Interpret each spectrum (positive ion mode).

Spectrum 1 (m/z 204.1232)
132.106;9 158.118;87[C8H16NO2+ (loss of CH2O2)] 159.124;19 186.119;17 204.122;100[C9H18NO4+ precursor]
Annotation: Ion formula C9H18NO4+; adduct and structure open. Class: Carboxylic acids and derivatives. Estimated probability 1.00. Eluted at 2.7 min.

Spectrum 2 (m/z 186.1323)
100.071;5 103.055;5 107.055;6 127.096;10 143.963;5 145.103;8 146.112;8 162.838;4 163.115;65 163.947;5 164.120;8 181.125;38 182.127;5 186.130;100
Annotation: Unassigned. Eluted at 3.8 min.

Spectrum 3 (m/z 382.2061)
102.046;9 117.090;38[C6H13O2+] 135.103;18 157.049;100[C7H9O4+] 158.056;32 201.077;10[C9H13O5+] 203.091;100[C9H15O5+] 229.058;9 231.088;19 237.107;9 263.122;9 265.046;11 291.142;40[C13H23O7+ (loss of C3H9NO2)] 365.178;57[C16H29O9+ (loss of NH3)]
Annotation: Likely formula C16H28O9 ([M+NH4]+, ion C16H32NO9+). Estimated probability 0.92. Eluted at 4.0 min.

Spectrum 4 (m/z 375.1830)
163.053;12[C13H7+] 165.067;12 166.076;11 184.081;4 201.047;100[C13H10Cl+ (piece *C(c1ccccc1)c1ccc(Cl)cc1)] 202.050;16 203.041;23 372.026;4 373.218;6 375.183;21
Annotation: C21H27ClN2O2, seen as [M+H]+; assigned to Hydroxyzine, OCCOCCN1CCN(C(c2ccccc2)c2ccc(Cl)cc2)CC1. Class: Benzene and substituted derivatives. Estimated probability 0.92. Eluted at 4.1 min.
Possible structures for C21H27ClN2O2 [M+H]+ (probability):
Hydroxyzine, OCCOCCN1CCN(C(c2ccccc2)c2ccc(Cl)cc2)CC1 (0.92)
none of these (0.08)

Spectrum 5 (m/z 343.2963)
240.233;100[C15H30NO+] 241.238;17 343.296;16[C19H39N2O3+ precursor]
Annotation: Ion formula C19H39N2O3+; adduct and structure open. Class: Carboxylic acids and derivatives. Estimated probability 1.00. Eluted at 4.7 min.

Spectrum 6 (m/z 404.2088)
93.070;22[C7H9+] 105.070;100[C8H9+] 106.075;17 119.047;6 121.065;49[C8H9O+] 129.057;10 138.059;6 147.068;10 183.076;6 267.125;49[C17H17NO2+•] 268.123;14[C21H16+•] 370.177;8 387.182;82[C22H27O6+ (loss of NH3)] 388.185;19
Annotation: Ion formula C22H30NO6+; adduct and structure open. Estimated probability 1.00. Eluted at 4.8 min.

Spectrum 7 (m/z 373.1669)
125.035;5 137.059;100[C8H9O2+] 163.076;19[C10H11O2+] 164.074;5 177.090;37[C11H13O2+] 179.070;44[C10H11O3+] 232.110;5 355.153;8[C21H23O5+ (loss of H2O)] 355.170;8 356.158;4 357.164;4 371.147;5
Annotation: Tentative: Tetrahydrocurcumin (C21H24O6, [M+H]+), COc1cc(CCC(=O)CC(=O)CCc2ccc(O)c(OC)c2)ccc1O, or a close isomer. Compound class: Phenylpropanoids and polyketides / Diarylheptanoids. Eluted at 4.9 min.

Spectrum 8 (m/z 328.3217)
121.068;6 260.869;5 271.169;4 292.300;11[C20H38N+ (loss of 2 H2O)] 310.311;100[C20H40NO+ (loss of H2O)] 311.319;15 328.317;13[C20H42NO2+ precursor]
Annotation: Ion formula C20H42NO2+; adduct and structure open. Estimated probability 0.98. Eluted at 6.0 min.
Possible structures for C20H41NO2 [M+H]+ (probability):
N,N-Dimethylsphingosine, CCCCCCCCCCCCCC=CC(O)C(CO)N(C)C (0.16)
2-(methylamino)nonadec-4-ene-1,3-diol, CCCCCCCCCCCCCCC=CC(O)C(CO)NC (0.09)
none of these (0.75)

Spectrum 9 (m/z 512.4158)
89.056;4 117.089;5 133.086;23[C6H13O3+] 177.114;23[C11H15NO+•] 257.247;13[C16H33O2+] 283.168;4 301.276;9 327.203;16[C14H31O8+] 451.367;6 452.370;5 495.391;83[C26H55O8+ (loss of NH3)] 496.393;24 497.394;5 512.416;100[C26H58NO8+ precursor]
Annotation: Ion formula C26H58NO8+; adduct and structure open. Class: Organooxygen compounds. Estimated probability 0.98. Eluted at 6.6 min.

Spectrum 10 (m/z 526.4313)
89.060;14 117.093;9 133.087;18 163.045;6 168.108;5 175.093;5 177.112;19 265.159;7 271.268;7 315.288;15 327.202;21[C14H31O8+] 509.408;73[C27H57O8+ (loss of NH3)] 510.404;34 526.431;100[C27H60NO8+ precursor]
Annotation: Ion formula C27H60NO8+; adduct and structure open. Class: Organooxygen compounds. Estimated probability 0.92. Eluted at 6.9 min.

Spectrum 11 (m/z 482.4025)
89.060;6 90.066;5 133.085;30 175.111;5[C12H15O+] 177.114;21 221.144;9 239.151;9 271.258;8 283.172;18 284.181;6 465.375;100[C25H53O7+ (loss of NH3)] 466.381;24 467.374;5 482.406;54[C25H56NO7+ precursor]
Annotation: Ion formula C25H56NO7+; adduct and structure open. Class: Organooxygen compounds. Estimated probability 0.94. Eluted at 6.9 min.

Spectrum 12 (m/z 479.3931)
89.060;13 117.092;17[C6H13O2+] 127.148;8[C9H19+] 133.087;93 166.113;6 177.113;49 195.201;6 239.143;7 241.254;6[C16H33O+] 283.175;45[C12H27O7+] 285.280;27[C18H37O2+] 329.301;19 392.345;6 479.396;100[C26H55O7+ precursor]
Annotation: Likely formula C26H54O7 ([M+H]+, ion C26H55O7+). Class: Organooxygen compounds. Estimated probability 0.94. Eluted at 7.2 min.
Possible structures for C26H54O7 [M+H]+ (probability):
3,6,9,12,15,18-Hexaoxadotriacontan-1-ol, CCCCCCCCCCCCCCOCCOCCOCCOCCOCCOCCO (0.47)
none of these (0.53)

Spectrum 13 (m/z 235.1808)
86.097;13[C5H12N+] 105.000;1 143.172;1 193.106;1 235.182;100[C14H23N2O+ precursor]
Annotation: Likely formula C14H22N2O ([M+H]+, ion C14H23N2O+). Estimated probability 0.92. Eluted at 8.2 min.

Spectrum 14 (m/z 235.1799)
86.097;16[C5H12N+] 87.100;1 235.181;100[C14H23N2O+ precursor]
Annotation: Likely formula C14H22N2O ([M+H]+, ion C14H23N2O+). Estimated probability 0.98. Eluted at 8.7 min.

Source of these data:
Source: Homo sapiens
Mass spectrometer: maXis
Preparation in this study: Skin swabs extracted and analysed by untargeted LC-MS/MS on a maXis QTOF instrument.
Clinical group: psoriasis
Material: skin swab
Title: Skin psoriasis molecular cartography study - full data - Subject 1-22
